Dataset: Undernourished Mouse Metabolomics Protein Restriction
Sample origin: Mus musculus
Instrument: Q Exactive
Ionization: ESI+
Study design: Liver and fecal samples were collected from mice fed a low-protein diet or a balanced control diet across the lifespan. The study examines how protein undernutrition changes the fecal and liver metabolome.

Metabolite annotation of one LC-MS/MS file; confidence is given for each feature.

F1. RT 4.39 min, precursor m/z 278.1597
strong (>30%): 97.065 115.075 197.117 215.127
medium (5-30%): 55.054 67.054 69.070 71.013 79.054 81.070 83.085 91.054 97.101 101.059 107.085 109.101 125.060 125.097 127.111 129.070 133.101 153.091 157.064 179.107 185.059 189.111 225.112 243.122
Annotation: Ion formula C12H24NO6+; adduct and structure open. Confidence 0.98.
Annotated peaks: 243.122 C12H19O5+; 225.112 C12H17O4+; 215.127 C11H19O4+; 197.117 C11H17O3+; 189.111 C9H17O4+; 179.107 C11H15O2+; 153.091 C9H13O2+; 133.101 C10H13+; 129.070 C10H9+; 127.111 C8H15O+; 125.097 C8H13O+; 125.060 C7H9O2+; 115.075 C6H11O2+; 109.101 C8H13+; 107.085 C8H11+; 101.059 C5H9O2+; 97.101 C7H13+; 97.065 C6H9O+; 91.054 C7H7+; 83.085 C6H11+; 81.070 C6H9+; 79.054 C6H7+; 71.013 C3H3O2+; 69.070 C5H9+; 67.054 C5H7+; 55.054 C4H7+

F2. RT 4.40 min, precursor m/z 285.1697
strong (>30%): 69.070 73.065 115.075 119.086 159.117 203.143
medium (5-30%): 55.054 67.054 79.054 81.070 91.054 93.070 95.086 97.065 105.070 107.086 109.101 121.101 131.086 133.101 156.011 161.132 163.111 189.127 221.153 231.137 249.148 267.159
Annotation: Ion formula C15H25O5+; adduct and structure open. Confidence 0.99.
Annotated peaks: 267.159 C15H23O4+; 249.148 C15H21O3+; 231.137 C15H19O2+; 221.153 C14H21O2+; 203.143 C14H19O+; 189.127 C13H17O+; 163.111 C11H15O+; 161.132 C12H17+; 159.117 C12H15+; 133.101 C10H13+; 131.086 C10H11+; 121.101 C9H13+; 119.086 C9H11+; 115.075 C6H11O2+; 109.101 C8H13+; 107.086 C8H11+; 105.070 C8H9+; 97.065 C6H9O+; 95.086 C7H11+; 93.070 C7H9+; 91.054 C7H7+; 81.070 C6H9+; 79.054 C6H7+; 73.065 C4H9O+; 69.070 C5H9+; 67.054 C5H7+; 55.054 C4H7+

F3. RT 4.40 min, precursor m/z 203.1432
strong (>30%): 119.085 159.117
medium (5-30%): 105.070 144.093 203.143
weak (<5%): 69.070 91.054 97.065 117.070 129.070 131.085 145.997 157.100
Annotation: Ion formula C14H19O+; adduct and structure open. Confidence 0.99.
Annotated peaks: 203.143 C14H19O+ (precursor); 159.117 C12H15+; 157.100 C12H13+; 144.093 C11H12+•; 131.085 C10H11+; 129.070 C10H9+; 119.085 C9H11+; 117.070 C9H9+; 105.070 C8H9+; 69.070 C5H9+

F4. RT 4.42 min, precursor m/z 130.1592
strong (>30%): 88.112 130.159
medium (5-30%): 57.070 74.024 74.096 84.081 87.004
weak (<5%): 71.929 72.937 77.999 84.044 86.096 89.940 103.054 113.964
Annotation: Ion formula C8H20N+; adduct and structure open. Class: Organonitrogen compounds. Confidence 1.00.
Annotated peaks: 130.159 C8H20N+ (precursor); 88.112 C5H14N+; 86.096 C5H12N+; 74.096 C4H12N+; 57.070 C4H9+

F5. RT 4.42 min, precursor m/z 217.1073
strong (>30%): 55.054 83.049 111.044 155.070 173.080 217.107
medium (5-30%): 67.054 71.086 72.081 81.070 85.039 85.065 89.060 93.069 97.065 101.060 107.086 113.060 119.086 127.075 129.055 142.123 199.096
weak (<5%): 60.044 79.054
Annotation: Ion formula C10H17O5+; adduct and structure open. Confidence 0.90.
Annotated peaks: 217.107 C10H17O5+ (precursor); 199.096 C10H15O4+; 173.080 C8H13O4+; 155.070 C8H11O3+; 129.055 C6H9O3+; 127.075 C7H11O2+; 119.086 C9H11+; 113.060 C6H9O2+; 111.044 C6H7O2+; 107.086 C8H11+; 101.060 C5H9O2+; 97.065 C6H9O+; 93.069 C7H9+; 89.060 C4H9O2+; 85.065 C5H9O+; 83.049 C5H7O+; 81.070 C6H9+; 79.054 C6H7+; 71.086 C5H11+; 67.054 C5H7+; 55.054 C4H7+

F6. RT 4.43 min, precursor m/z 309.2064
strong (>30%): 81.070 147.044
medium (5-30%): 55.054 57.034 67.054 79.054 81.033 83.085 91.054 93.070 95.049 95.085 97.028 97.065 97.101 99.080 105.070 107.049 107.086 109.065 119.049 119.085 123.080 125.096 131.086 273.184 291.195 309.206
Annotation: Ion formula C18H29O4+; adduct and structure open. Confidence 1.00.
Annotated peaks: 309.206 C18H29O4+ (precursor); 291.195 C18H27O3+; 273.184 C18H25O2+; 147.044 C9H7O2+; 131.086 C10H11+; 125.096 C8H13O+; 123.080 C8H11O+; 119.085 C9H11+; 119.049 C8H7O+; 109.065 C7H9O+; 107.086 C8H11+; 107.049 C7H7O+; 105.070 C8H9+; 99.080 C6H11O+; 97.101 C7H13+; 97.065 C6H9O+; 97.028 C5H5O2+; 95.085 C7H11+; 95.049 C6H7O+; 93.070 C7H9+; 91.054 C7H7+; 83.085 C6H11+; 81.070 C6H9+; 81.033 C5H5O+; 79.054 C6H7+; 67.054 C5H7+; 57.034 C3H5O+; 55.054 C4H7+

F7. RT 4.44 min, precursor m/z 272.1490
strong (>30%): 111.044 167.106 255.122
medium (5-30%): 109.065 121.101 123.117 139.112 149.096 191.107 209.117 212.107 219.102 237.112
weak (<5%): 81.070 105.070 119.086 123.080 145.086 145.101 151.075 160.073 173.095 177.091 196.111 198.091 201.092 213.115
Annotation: Likely formula C13H18O5 ([M+NH4]+, ion C13H22NO5+). Confidence 0.97.
Annotated peaks: 255.122 C13H19O5+; 237.112 C13H17O4+; 219.102 C13H15O3+; 209.117 C12H17O3+; 191.107 C12H15O2+; 167.106 C10H15O2+; 149.096 C10H13O+; 145.086 C7H13O3+; 139.112 C9H15O+; 123.117 C9H15+; 121.101 C9H13+; 111.044 C6H7O2+; 109.065 C7H9O+

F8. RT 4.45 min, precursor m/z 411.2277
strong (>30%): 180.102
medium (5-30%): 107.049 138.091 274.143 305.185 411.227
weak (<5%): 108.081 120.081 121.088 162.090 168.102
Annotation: Likely formula C24H30N2O4 ([M+H]+, ion C24H31N2O4+). Confidence 0.89.
Annotated peaks: 411.227 C24H31N2O4+ (precursor); 305.185 C17H25N2O3+; 274.143 C16H20NO3+; 180.102 C10H14NO2+; 168.102 C9H14NO2+; 138.091 C8H12NO+; 120.081 C8H10N+; 107.049 C7H7O+

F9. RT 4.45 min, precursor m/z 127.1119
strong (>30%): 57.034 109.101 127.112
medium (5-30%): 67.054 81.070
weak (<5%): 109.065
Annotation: Ion formula C8H15O+; adduct and structure open. Class: Organooxygen compounds. Confidence 1.00.
Annotated peaks: 127.112 C8H15O+ (precursor); 109.101 C8H13+; 81.070 C6H9+; 67.054 C5H7+; 57.034 C3H5O+

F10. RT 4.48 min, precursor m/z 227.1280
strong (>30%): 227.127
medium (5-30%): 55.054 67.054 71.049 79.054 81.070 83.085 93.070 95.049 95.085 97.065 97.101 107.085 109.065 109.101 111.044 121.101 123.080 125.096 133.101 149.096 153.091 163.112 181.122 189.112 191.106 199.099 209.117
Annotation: The ion is best explained as C12H19O4+.
Annotated peaks: 227.127 C12H19O4+ (precursor); 209.117 C12H17O3+; 191.106 C12H15O2+; 189.112 C9H17O4+; 181.122 C11H17O2+; 163.112 C11H15O+; 153.091 C9H13O2+; 149.096 C10H13O+; 133.101 C10H13+; 125.096 C8H13O+; 123.080 C8H11O+; 121.101 C9H13+; 111.044 C6H7O2+; 109.101 C8H13+; 109.065 C7H9O+; 107.085 C8H11+; 97.101 C7H13+; 97.065 C6H9O+; 95.085 C7H11+; 95.049 C6H7O+; 93.070 C7H9+; 83.085 C6H11+; 81.070 C6H9+; 79.054 C6H7+; 71.049 C4H7O+; 67.054 C5H7+; 55.054 C4H7+

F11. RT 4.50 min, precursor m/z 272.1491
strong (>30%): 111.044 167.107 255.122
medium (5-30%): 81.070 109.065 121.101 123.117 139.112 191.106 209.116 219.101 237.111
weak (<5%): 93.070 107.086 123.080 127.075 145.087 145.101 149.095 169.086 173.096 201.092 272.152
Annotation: Likely formula C13H18O5 ([M+NH4]+, ion C13H22NO5+). Confidence 0.98.
Annotated peaks: 255.122 C13H19O5+; 237.111 C13H17O4+; 219.101 C13H15O3+; 209.116 C12H17O3+; 191.106 C12H15O2+; 167.107 C10H15O2+; 149.095 C10H13O+; 139.112 C9H15O+; 123.117 C9H15+; 121.101 C9H13+; 111.044 C6H7O2+; 109.065 C7H9O+; 81.070 C6H9+

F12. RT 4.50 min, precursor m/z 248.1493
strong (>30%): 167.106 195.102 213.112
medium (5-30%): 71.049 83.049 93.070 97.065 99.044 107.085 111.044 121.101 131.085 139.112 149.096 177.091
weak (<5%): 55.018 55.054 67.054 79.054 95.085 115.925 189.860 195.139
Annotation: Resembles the [M+NH4]+ spectrum of 4-Oxododecanedioic acid (O=C(O)CCCCCCCC(=O)CCC(=O)O, m/z 262.1649); the precursor differs by -CH2. Formula C11H18O5, [M+NH4]+. Most simply one CH2 fewer (demethylated form or lower homolog), position undetermined. Treat the relationship as a lead only.
Annotated peaks: 213.112 C11H17O4+; 195.102 C11H15O3+; 177.091 C11H13O2+; 167.106 C10H15O2+; 149.096 C10H13O+; 139.112 C9H15O+; 131.085 C10H11+; 121.101 C9H13+; 111.044 C6H7O2+; 107.085 C8H11+; 99.044 C5H7O2+; 97.065 C6H9O+; 95.085 C7H11+; 93.070 C7H9+; 83.049 C5H7O+; 79.054 C6H7+; 71.049 C4H7O+

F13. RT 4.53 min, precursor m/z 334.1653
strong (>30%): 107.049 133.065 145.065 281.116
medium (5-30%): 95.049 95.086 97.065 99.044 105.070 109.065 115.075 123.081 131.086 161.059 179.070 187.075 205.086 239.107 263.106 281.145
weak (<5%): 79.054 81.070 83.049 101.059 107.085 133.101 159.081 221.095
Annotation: Likely formula C18H20O5 ([M+NH4]+, ion C18H24NO5+). Confidence 0.97.
Annotated peaks: 281.116 C18H17O3+; 263.106 C18H15O2+; 239.107 C16H15O2+; 205.086 C12H13O3+; 187.075 C12H11O2+; 179.070 C10H11O3+; 161.059 C10H9O2+; 159.081 C11H11O+; 145.065 C10H9O+; 133.101 C10H13+; 133.065 C9H9O+; 131.086 C10H11+; 123.081 C8H11O+; 115.075 C6H11O2+; 109.065 C7H9O+; 107.085 C8H11+; 107.049 C7H7O+; 105.070 C8H9+; 99.044 C5H7O2+; 97.065 C6H9O+; 95.086 C7H11+; 95.049 C6H7O+; 83.049 C5H7O+; 81.070 C6H9+; 79.054 C6H7+

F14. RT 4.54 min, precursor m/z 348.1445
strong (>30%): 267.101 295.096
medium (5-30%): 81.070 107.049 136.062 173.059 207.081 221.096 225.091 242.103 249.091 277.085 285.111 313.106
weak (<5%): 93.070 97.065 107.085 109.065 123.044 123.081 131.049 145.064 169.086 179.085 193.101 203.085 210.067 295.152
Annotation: Likely formula C18H18O6 ([M+NH4]+, ion C18H22NO6+). Confidence 0.96.
Annotated peaks: 313.106 C18H17O5+; 295.096 C18H15O4+; 285.111 C17H17O4+; 277.085 C18H13O3+; 267.101 C17H15O3+; 249.091 C17H13O2+; 225.091 C15H13O2+; 221.096 C16H13O+; 207.081 C15H11O+; 173.059 C11H9O2+; 123.044 C7H7O2+; 109.065 C7H9O+; 107.049 C7H7O+; 81.070 C6H9+
Possible structures for C18H18O6 [M+NH4]+ (probability): 9% O=C(O)CCc1ccc(O)c(-c2cc(CCC(=O)O)ccc2O)c1; 4% 2,2-bis(3-hydroxyphenyl)hexanedioic acid, O=C(O)CCCC(C(=O)O)(c1cccc(O)c1)c1cccc(O)c1; 3% O=C(O)CCc1cccc(O)c1-c1c(O)cccc1CCC(=O)O (in silico); 84% not listed

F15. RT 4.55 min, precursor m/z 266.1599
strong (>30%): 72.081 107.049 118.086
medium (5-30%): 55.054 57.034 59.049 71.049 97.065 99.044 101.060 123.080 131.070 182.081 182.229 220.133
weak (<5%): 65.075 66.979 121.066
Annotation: Tentative composition C11H24NO6+. This ion alone may not settle the call. Confidence 0.65.
Annotated peaks: 182.081 C9H12NO3+; 131.070 C6H11O3+; 123.080 C8H11O+; 121.066 C8H9O+; 118.086 C5H12NO2+; 107.049 C7H7O+; 101.060 C5H9O2+; 99.044 C5H7O2+; 97.065 C6H9O+; 72.081 C4H10N+; 71.049 C4H7O+; 59.049 C3H7O+; 57.034 C3H5O+; 55.054 C4H7+

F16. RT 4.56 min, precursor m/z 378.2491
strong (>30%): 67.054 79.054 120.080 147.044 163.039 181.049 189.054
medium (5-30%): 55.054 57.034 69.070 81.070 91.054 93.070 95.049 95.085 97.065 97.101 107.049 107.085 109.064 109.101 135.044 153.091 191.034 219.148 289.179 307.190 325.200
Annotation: Ion formula C18H36NO7+; adduct and structure open. Confidence 0.96.
Annotated peaks: 325.200 C18H29O5+; 307.190 C18H27O4+; 289.179 C18H25O3+; 189.054 C11H9O3+; 181.049 C9H9O4+; 163.039 C9H7O3+; 153.091 C9H13O2+; 147.044 C9H7O2+; 135.044 C8H7O2+; 109.101 C8H13+; 109.064 C7H9O+; 107.085 C8H11+; 107.049 C7H7O+; 97.101 C7H13+; 97.065 C6H9O+; 95.085 C7H11+; 95.049 C6H7O+; 93.070 C7H9+; 91.054 C7H7+; 81.070 C6H9+; 79.054 C6H7+; 69.070 C5H9+; 67.054 C5H7+; 57.034 C3H5O+; 55.054 C4H7+

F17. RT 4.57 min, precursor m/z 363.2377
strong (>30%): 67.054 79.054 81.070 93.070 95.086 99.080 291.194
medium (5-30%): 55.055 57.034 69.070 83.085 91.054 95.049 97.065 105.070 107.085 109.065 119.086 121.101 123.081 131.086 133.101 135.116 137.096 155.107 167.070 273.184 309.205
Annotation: Likely formula C18H34O7 ([M+H]+, ion C18H35O7+). Confidence 0.96.
Annotated peaks: 309.205 C18H29O4+; 291.194 C18H27O3+; 273.184 C18H25O2+; 167.070 C9H11O3+; 155.107 C9H15O2+; 137.096 C9H13O+; 135.116 C10H15+; 133.101 C10H13+; 131.086 C10H11+; 123.081 C8H11O+; 121.101 C9H13+; 119.086 C9H11+; 109.065 C7H9O+; 107.085 C8H11+; 105.070 C8H9+; 99.080 C6H11O+; 97.065 C6H9O+; 95.086 C7H11+; 95.049 C6H7O+; 93.070 C7H9+; 91.054 C7H7+; 83.085 C6H11+; 81.070 C6H9+; 79.054 C6H7+; 69.070 C5H9+; 67.054 C5H7+; 57.034 C3H5O+; 55.055 C4H7+

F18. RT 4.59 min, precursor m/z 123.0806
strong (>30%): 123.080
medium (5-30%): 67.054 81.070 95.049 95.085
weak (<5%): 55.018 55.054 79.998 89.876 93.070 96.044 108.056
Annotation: Ion formula C8H11O+; adduct and structure open. May be an in-source fragment. Confidence 1.00.
Annotated peaks: 123.080 C8H11O+ (precursor); 95.085 C7H11+; 95.049 C6H7O+; 93.070 C7H9+; 81.070 C6H9+; 67.054 C5H7+; 55.054 C4H7+; 55.018 C3H3O+

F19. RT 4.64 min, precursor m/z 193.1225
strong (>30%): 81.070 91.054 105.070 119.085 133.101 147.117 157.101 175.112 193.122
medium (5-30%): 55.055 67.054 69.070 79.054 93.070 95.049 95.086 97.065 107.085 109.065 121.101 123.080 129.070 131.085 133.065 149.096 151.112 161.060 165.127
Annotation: Ion formula C12H17O2+; adduct and structure open. Confidence 1.00.
Annotated peaks: 193.122 C12H17O2+ (precursor); 175.112 C12H15O+; 165.127 C11H17O+; 157.101 C12H13+; 151.112 C10H15O+; 149.096 C10H13O+; 147.117 C11H15+; 133.101 C10H13+; 133.065 C9H9O+; 131.085 C10H11+; 129.070 C10H9+; 123.080 C8H11O+; 121.101 C9H13+; 119.085 C9H11+; 109.065 C7H9O+; 107.085 C8H11+; 105.070 C8H9+; 97.065 C6H9O+; 95.086 C7H11+; 95.049 C6H7O+; 93.070 C7H9+; 91.054 C7H7+; 81.070 C6H9+; 79.054 C6H7+; 69.070 C5H9+; 67.054 C5H7+; 55.055 C4H7+

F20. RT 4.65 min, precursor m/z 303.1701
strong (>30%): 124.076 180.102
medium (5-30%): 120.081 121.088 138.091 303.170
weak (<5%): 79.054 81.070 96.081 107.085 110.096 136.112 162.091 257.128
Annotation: Ion formula C17H23N2O3+; adduct and structure open. Confidence 0.99.
Annotated peaks: 303.170 C17H23N2O3+ (precursor); 180.102 C10H14NO2+; 138.091 C8H12NO+; 124.076 C7H10NO+; 120.081 C8H10N+

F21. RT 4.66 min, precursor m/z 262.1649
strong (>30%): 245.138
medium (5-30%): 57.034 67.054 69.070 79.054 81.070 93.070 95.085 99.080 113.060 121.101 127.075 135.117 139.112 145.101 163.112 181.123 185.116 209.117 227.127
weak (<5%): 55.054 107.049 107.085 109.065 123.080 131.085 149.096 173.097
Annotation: Ion formula C12H24NO5+; adduct and structure open. Confidence 1.00.
Annotated peaks: 245.138 C12H21O5+; 227.127 C12H19O4+; 209.117 C12H17O3+; 185.116 C10H17O3+; 181.123 C11H17O2+; 173.097 C12H13O+; 163.112 C11H15O+; 149.096 C10H13O+; 145.101 C11H13+; 139.112 C9H15O+; 135.117 C10H15+; 131.085 C10H11+; 127.075 C7H11O2+; 121.101 C9H13+; 113.060 C6H9O2+; 109.065 C7H9O+; 107.085 C8H11+; 107.049 C7H7O+; 99.080 C6H11O+; 95.085 C7H11+; 93.070 C7H9+; 81.070 C6H9+; 79.054 C6H7+; 69.070 C5H9+; 67.054 C5H7+; 57.034 C3H5O+; 55.054 C4H7+

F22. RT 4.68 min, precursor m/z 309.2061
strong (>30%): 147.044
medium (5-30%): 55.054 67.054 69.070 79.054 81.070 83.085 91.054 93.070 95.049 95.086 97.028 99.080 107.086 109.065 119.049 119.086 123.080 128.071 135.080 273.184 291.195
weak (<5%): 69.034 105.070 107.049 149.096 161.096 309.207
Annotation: Ion formula C18H29O4+; adduct and structure open. Confidence 0.91.
Annotated peaks: 309.207 C18H29O4+ (precursor); 291.195 C18H27O3+; 273.184 C18H25O2+; 161.096 C11H13O+; 149.096 C10H13O+; 147.044 C9H7O2+; 135.080 C9H11O+; 123.080 C8H11O+; 119.086 C9H11+; 119.049 C8H7O+; 109.065 C7H9O+; 107.086 C8H11+; 107.049 C7H7O+; 105.070 C8H9+; 99.080 C6H11O+; 97.028 C5H5O2+; 95.086 C7H11+; 95.049 C6H7O+; 93.070 C7H9+; 91.054 C7H7+; 83.085 C6H11+; 81.070 C6H9+; 79.054 C6H7+; 69.070 C5H9+; 69.034 C4H5O+; 67.054 C5H7+; 55.054 C4H7+
